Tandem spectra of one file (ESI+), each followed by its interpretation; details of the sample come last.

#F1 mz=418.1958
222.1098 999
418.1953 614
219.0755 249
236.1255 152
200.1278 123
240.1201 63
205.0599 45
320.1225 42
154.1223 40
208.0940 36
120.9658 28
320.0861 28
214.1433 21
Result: Not annotated. Elutes at 260 s.

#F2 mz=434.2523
168.0653 999 C8H10NO3+
416.2424 739 C24H34NO5+
111.0439 685 C6H7O2+
356.2210 388 C22H30NO3+
95.0855 263 C7H11+
190.1222 256 C12H16NO+
107.0853 245 C8H11+
224.1280 227 C12H18NO3+
133.1008 207
236.1281 204 C13H18NO3+
268.1537 204 C14H22NO4+
164.1068 183 C10H14NO+
238.1436 179 C13H20NO3+
223.1197 165 C12H17NO3+•
Result: Best ion formula, uncertain: C24H36NO6+. Confidence 0.87. Elutes at 260 s.

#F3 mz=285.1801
285.1804 999 C14H25N2O4+ precursor
159.0762 297 C6H11N2O3+
74.0602 176 C3H8NO+
182.1536 146 C11H20NO+
142.0497 96 C6H8NO3+
130.0496 69 C5H8NO3+
239.1748 68 C13H23N2O2+
57.0702 67 C4H9+
56.0499 48 C3H6N+
152.1431 46 C10H18N+
84.0443 46 C4H6NO+
131.0448 44 C4H7N2O3+
112.0391 42 C5H6NO2+
113.0706 36 C5H9N2O+
Result: Composition C14H25N2O4+; not identified further. Likely class: Carboxylic acids and derivatives. Confidence 0.99. Elutes at 267 s.

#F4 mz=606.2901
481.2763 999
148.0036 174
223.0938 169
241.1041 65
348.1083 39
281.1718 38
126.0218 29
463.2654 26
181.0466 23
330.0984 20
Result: Unknown. Elutes at 267 s.

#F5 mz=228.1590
228.1591 999 C12H22NO3+ precursor
200.1277 427 C10H18NO3+
154.1223 348 C9H16NO+
102.0548 82 C4H8NO2+
99.0803 68 C6H11O+
71.0857 61 C5H11+
124.1118 58 C8H14N+
85.0284 35 C4H5O2+
98.0963 15
200.1648 12
73.0285 12
74.0602 11
172.1326 10
101.0595 10
Result: Composition C12H22NO3+; not identified further. Confidence 1.00. Elutes at 267 s.

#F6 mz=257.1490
257.1491 999 C12H21N2O4+ precursor
159.0761 309 C6H11N2O3+
154.1224 179 C9H16NO+
74.0602 167 C3H8NO+
142.0496 108 C6H8NO3+
211.1436 93 C11H19N2O2+
130.0497 70 C5H8NO3+
71.0857 57 C5H11+
131.0449 57 C4H7N2O3+
112.0391 55 C5H6NO2+
99.0803 51 C6H11O+
56.0499 51 C3H6N+
84.0443 48 C4H6NO+
124.1118 44 C8H14N+
Result: Composition C12H21N2O4+; not identified further. Likely class: Carboxylic acids and derivatives. Confidence 0.99. Elutes at 267 s.

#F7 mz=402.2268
356.2215 999 C22H30NO3+
190.1222 498 C12H16NO+
402.2274 472 C23H32NO5+ precursor
236.1278 350 C13H18NO3+
107.0853 340 C8H11+
163.1479 331 C12H19+
95.0854 319 C7H11+
81.0699 304 C6H9+
121.1009 298
85.0283 276 C4H5O2+
93.0698 260 C7H9+
133.1009 259
110.0598 209 C6H8NO+
224.1277 177 C12H18NO3+
Result: Composition C23H32NO5+; not identified further. Confidence 0.99. Elutes at 269 s.

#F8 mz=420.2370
356.2219 999 C22H30NO3+
254.1383 962 C13H20NO4+
402.2259 828 C23H32NO5+
190.1221 484 C12H16NO+
208.1329 467 C12H18NO2+
107.0852 459 C8H11+
126.0216 427
224.1275 423 C12H18NO3+
236.1276 406 C13H18NO3+
149.0958 283 C10H13O+
420.2374 273 C23H34NO6+ precursor
178.1223 250 C11H16NO+
81.0699 227 C6H9+
95.0853 207 C7H11+
Result: Ion C23H34NO6+, likely [M+H]+ of C23H33NO6; structure open. Confidence 0.79. Elutes at 270 s.

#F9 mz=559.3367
541.3263 999 C31H45N2O6+
135.0802 691 C9H11O+
161.0959 195 C11H13O+
60.0811 175 C3H10N+
81.0336 127 C5H5O+
121.0645 117 C8H9O+
95.0490 100 C6H7O+
93.0699 73 C7H9+
58.0655 71 C3H8N+
107.0852 71 C8H11+
105.0698 70 C8H9+
497.3376 63 C30H45N2O4+
147.0801 59 C10H11O+
119.0854 58 C9H11+
Result: Best ion formula, uncertain: C31H47N2O7+. Confidence 0.83. Elutes at 270 s.

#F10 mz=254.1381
208.1329 999 C12H18NO2+
180.1380 463 C11H18NO+
110.0599 402 C6H8NO+
254.1383 385 C13H20NO4+ precursor
98.0599 142 C5H8NO+
226.1435 126 C12H20NO3+
166.1224 113 C10H16NO+
236.1278 105 C13H18NO3+
190.1223 92 C12H16NO+
96.0442 89 C5H6NO+
151.1114 83 C10H15O+
83.0855 70 C6H11+
95.0853 49 C7H11+
81.0700 49 C6H9+
Result: Composition C13H20NO4+; not identified further. Confidence 1.00. Elutes at 272 s.

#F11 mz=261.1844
261.1846 999 C17H25O2+ precursor
119.0853 308 C9H11+
91.0541 301 C7H7+
133.1009 265
105.0697 175 C8H9+
81.0699 147 C6H9+
145.1009 145 C11H13+
135.0802 142 C9H11O+
131.0853 137 C10H11+
67.0545 133 C5H7+
149.0959 127 C10H13O+
107.0490 123 C7H7O+
79.0543 114 C6H7+
147.1165 114 C11H15+
Result: Composition C17H25O2+; not identified further. Confidence 0.99. Elutes at 273 s.

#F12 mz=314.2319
85.0284 999 C4H5O2+
314.2317 369 C17H32NO4+ precursor
255.1586 169 C14H23O4+
153.1272 90 C10H17O+
157.0494 71
60.0811 68 C3H10N+
69.0701 35
73.0285 32
144.1017 29
171.1375 25
Result: C17H32NO4, seen as [M]+: CAR 10:1. Double-bond position and branching are not determined. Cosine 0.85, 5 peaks. Elutes at 279 s.

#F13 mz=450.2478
354.2057 999 C22H28NO3+
400.2115 869 C23H30NO5+
254.1382 834 C13H20NO4+
208.1330 822 C12H18NO2+
154.0497 310 C7H8NO3+
178.1224 306 C11H16NO+
432.2372 277 C24H34NO6+
164.1067 267 C10H14NO+
110.0600 250 C6H8NO+
133.1008 245
336.1957 219 C22H26NO2+
308.2005 216 C21H26NO+
372.2154 210 C22H30NO4+
93.0698 209 C7H9+
Result: Ion C24H36NO7+, likely [M+H]+ of C24H35NO7; structure open. Confidence 0.82. Elutes at 281 s.

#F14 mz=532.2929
126.0217 999 C2H8NO3S+
288.0895 812 C12H18NO5S+
121.0646 293 C8H9O+
290.1054 234 C12H20NO5S+
149.0958 178 C10H13O+
308.1151 173 C12H22NO6S+
204.0322 173 C7H10NO4S+
192.0323 144 C6H10NO4S+
163.0752 133 C10H11O2+
165.0907 117 C10H13O2+
119.0853 111 C9H11+
99.0803 111 C6H11O+
107.0854 87 C8H11+
208.0633 77 C7H14NO4S+
Result: Composition C26H46NO8S+; not identified further. Confidence 0.94. Elutes at 282 s.

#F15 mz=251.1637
111.0439 999 C6H7O2+
95.0854 959 C7H11+
81.0699 769 C6H9+
109.1010 578 C8H13+
67.0545 566 C5H7+
251.1634 482 C15H23O3+ precursor
93.0698 364 C7H9+
83.0492 346 C5H7O+
121.1010 343
107.0854 239 C8H11+
79.0543 204 C6H7+
83.0856 191 C6H11+
233.1900 187
123.1166 184
Result: Composition C15H23O3+; not identified further. Confidence 1.00. Elutes at 282 s.

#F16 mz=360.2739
85.0284 999 C4H5O2+
360.2724 582 C19H38NO5+ precursor
60.0811 138 C3H10N+
163.1476 133 C12H19+
181.1586 99 C12H21O+
126.0219 91
81.0698 66 C6H9+
121.1006 62
95.0851 60 C7H11+
283.1894 57 C16H27O4+
107.0852 56 C8H11+
55.0546 48 C4H7+
83.0854 48 C6H11+
93.0695 44 C7H9+
Result: Level 3: CAR 12:0;O | C19H37NO5 | [M+H]+. Only the carbons, unsaturation and extra oxygens of the chain are known. Elutes at 284 s.

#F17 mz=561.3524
561.3527 999 C31H49N2O7+ precursor
135.0802 452 C9H11O+
543.3419 416 C31H47N2O6+
60.0812 243 C3H10N+
411.2488 171 C21H35N2O6+
381.2380 153 C20H33N2O5+
95.0491 112 C6H7O+
95.0854 109 C7H11+
163.1115 102 C11H15O+
81.0336 97 C5H5O+
149.0958 96 C10H13O+
145.1009 87 C11H13+
58.0655 80 C3H8N+
121.0645 76 C8H9O+
Result: Best ion formula, uncertain: C31H49N2O7+. Confidence 0.78. Elutes at 286 s.

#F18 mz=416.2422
190.1223 999 C12H16NO+
133.1010 984
164.1069 819 C10H14NO+
236.1277 659 C13H18NO3+
210.1123 623 C11H16NO3+
95.0854 613 C7H11+
93.0698 598 C7H9+
107.0854 527 C8H11+
178.1224 527 C11H16NO+
154.0497 512 C7H8NO3+
147.1165 479 C11H15+
352.2269 463 C23H30NO2+
224.1281 456 C12H18NO3+
119.0853 442 C9H11+
Result: Ion C24H34NO5+, likely [M+H]+ of C24H33NO5; structure open. Confidence 0.85. Elutes at 296 s.

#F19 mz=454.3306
454.3311 999 C29H44NO3+ precursor
180.1016 163 C10H14NO2+
234.1121 158 C13H16NO3+
178.0860 147 C10H12NO2+
152.0704 146 C8H10NO2+
436.3208 124 C29H42NO2+
205.1949 117 C15H25+
166.0861 85 C9H12NO2+
140.0704 83 C7H10NO2+
126.0218 73
192.1016 71 C11H14NO2+
95.0855 68 C7H11+
109.1010 54 C8H13+
135.0801 54 C9H11O+
Result: Composition C29H44NO3+; not identified further. Confidence 0.99. Elutes at 299 s.

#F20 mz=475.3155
84.0808 999 C5H10N+
457.3057 343 C27H41N2O4+
252.1955 272 C15H26NO2+
411.2998 240 C26H39N2O2+
475.3171 238 C27H43N2O5+ precursor
222.1849 181 C14H24NO+
391.1392 145
152.1067 137 C9H14NO+
135.0803 124 C9H11O+
269.1030 89
178.1223 80 C11H16NO+
95.0854 59 C7H11+
110.0598 57 C6H8NO+
107.0854 53 C8H11+
Result: Composition C27H43N2O5+; not identified further. Confidence 0.93. Elutes at 299 s.

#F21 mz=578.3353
126.0217 999 C2H8NO3S+
250.0740 506 C9H16NO5S+
149.0959 488 C10H13O+
107.0854 346 C8H11+
292.1208 256 C12H22NO5S+
310.1316 228 C12H24NO6S+
121.1010 169
274.1104 137 C12H20NO4S+
163.1114 94 C11H15O+
141.0907 86 C8H13O2+
167.1064 82 C10H15O2+
93.0697 78 C7H9+
79.0543 77 C6H7+
306.1360 70 C13H24NO5S+
Result: Composition C28H52NO9S+; not identified further. Confidence 0.94. Elutes at 301 s.

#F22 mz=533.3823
333.2783 999 C22H37O2+
55.0547 710 C4H7+
101.0596 691 C5H9O2+
83.0491 551 C5H7O+
183.1013 440 C10H15O3+
121.1010 286
315.2679 223 C22H35O+
119.0853 197 C9H11+
85.0284 184 C4H5O2+
217.1948 175 C16H25+
95.0854 156 C7H11+
165.0907 155 C10H13O2+
82.0652 147
135.1166 142
Result: Composition C32H53O6+; not identified further. Confidence 0.96. Elutes at 302 s.

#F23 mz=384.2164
135.0802 999 C9H11O+
384.2152 184 C23H30NO4+ precursor
154.0497 145 C7H8NO3+
162.0909 135 C10H12NO+
338.2102 120 C22H28NO2+
161.0960 120 C11H13O+
176.1070 94 C11H14NO+
105.0699 85 C8H9+
320.1996 85 C22H26NO+
208.0961 81 C11H14NO3+
85.0283 80 C4H5O2+
81.0700 74 C6H9+
131.0854 73 C10H11+
145.1004 70 C11H13+
Result: Composition C23H30NO4+; not identified further. Confidence 1.00. Elutes at 303 s.

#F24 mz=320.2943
320.2943 999 C21H38NO+ precursor
91.0541 529 C7H7+
228.2319 250 C14H30NO+
58.0655 179 C3H8N+
212.2369 25 C14H30N+
126.0217 21
210.2215 12
Result: Ion C21H38NO+, likely [M]+ of C21H38NO; structure open. Confidence 0.94. Elutes at 305 s.
Candidates for C21H38NO [M]+, with the chance of each: benzyl-(12-hydroxydodecyl)-dimethylazanium, C[N+](C)(CCCCCCCCCCCCO)Cc1ccccc1: 0.48; benzyl-(2-hydroxydodecyl)-dimethylazanium, CCCCCCCCCCC(O)C[N+](C)(C)Cc1ccccc1: 0.12; benzyl-(11-hydroxydodecyl)-dimethylazanium, CC(O)CCCCCCCCCC[N+](C)(C)Cc1ccccc1: 0.10; something else: 0.30

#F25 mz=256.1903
256.1903 999 C14H26NO3+ precursor
228.1591 270 C12H22NO3+
182.1536 217 C11H20NO+
57.0703 54 C4H9+
152.1431 53 C10H18N+
102.0547 46 C4H8NO2+
127.1115 45 C8H15O+
85.0284 31 C4H5O2+
210.1847 27 C13H24NO+
109.1009 18 C8H13+
74.0602 12 C3H8NO+
56.0498 11
67.0544 10
73.0285 10
Result: Composition C14H26NO3+; not identified further. Confidence 0.98. Elutes at 305 s.

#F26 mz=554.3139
500.2822 999 C29H42NO4S+
348.1260 224
518.2921 155 C29H44NO5S+
95.0854 136 C7H11+
109.1011 108 C8H13+
362.1415 102
244.0631 91 C10H14NO4S+
126.0216 90 C2H8NO3S+
243.2103 79 C18H27+
81.0700 77 C6H9+
554.3076 76 C29H48NO7S+ precursor
350.1422 71 C18H24NO4S+
107.0853 67 C8H11+
123.1165 64
Result: Composition C29H48NO7S+; not identified further. Confidence 0.96. Elutes at 306 s.

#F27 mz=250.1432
204.1380 999 C13H18NO+
250.1433 487 C14H20NO3+ precursor
109.1010 275 C8H13+
147.1165 216 C11H15+
176.1431 124 C12H18N+
107.0854 100 C8H11+
126.0217 83
67.0545 76 C5H7+
154.0497 65 C7H8NO3+
162.0911 64 C10H12NO+
148.0754 55 C9H10NO+
175.1115 55 C12H15O+
108.0441 47 C6H6NO+
222.1486 46 C13H20NO2+
Result: Composition C14H20NO3+; not identified further. Confidence 0.99. Elutes at 310 s.

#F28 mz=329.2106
329.2104 999 C21H29O3+ precursor
135.0801 792 C9H11O+
311.2002 499 C21H27O2+
85.0283 326 C4H5O2+
95.0853 311 C7H11+
107.0853 310 C8H11+
121.0645 302 C8H9O+
93.0697 297 C7H9+
81.0699 272 C6H9+
145.1008 258 C11H13+
105.0697 198 C8H9+
131.0853 181 C10H11+
119.0853 180 C9H11+
121.1009 175
Result: Composition C21H29O3+; not identified further. Confidence 1.00. Elutes at 311 s.

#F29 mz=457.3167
439.3060 999 C26H39N4O2+
135.0802 631 C9H11O+
457.3166 456 C26H41N4O3+ precursor
150.0911 122 C9H12NO+
161.0959 99 C11H13O+
380.2582 91 C25H34NO2+
192.1129 68 C10H14N3O+
121.0646 58 C8H9O+
107.0853 43 C8H11+
93.0697 42 C7H9+
149.1072 42 C9H13N2+
81.0335 41 C5H5O+
85.0648 40
205.1461 38
Result: Best formula C26H40N4O3 as [M+H]+; not identified further. Elutes at 311 s.

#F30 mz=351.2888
333.2783 999 C22H37O2+
81.0699 748 C6H9+
95.0854 732 C7H11+
121.1009 690
69.0701 499 C5H9+
93.0698 496 C7H9+
107.0854 491 C8H11+
67.0545 483 C5H7+
83.0855 453 C6H11+
135.1166 445
109.1010 430 C8H13+
351.2901 369 C22H39O3+ precursor
125.0959 299 C8H13O+
79.0543 298 C6H7+
Result: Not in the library, but it fragments like FA 18:2;O offset by +54.0470 = +C4H6. That gives C22H38O3 ([M+H]+). The formula is firmer than the structure. Elutes at 312 s.

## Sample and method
Source given for the study: environmental samples
MS platform: Q Exactive
Run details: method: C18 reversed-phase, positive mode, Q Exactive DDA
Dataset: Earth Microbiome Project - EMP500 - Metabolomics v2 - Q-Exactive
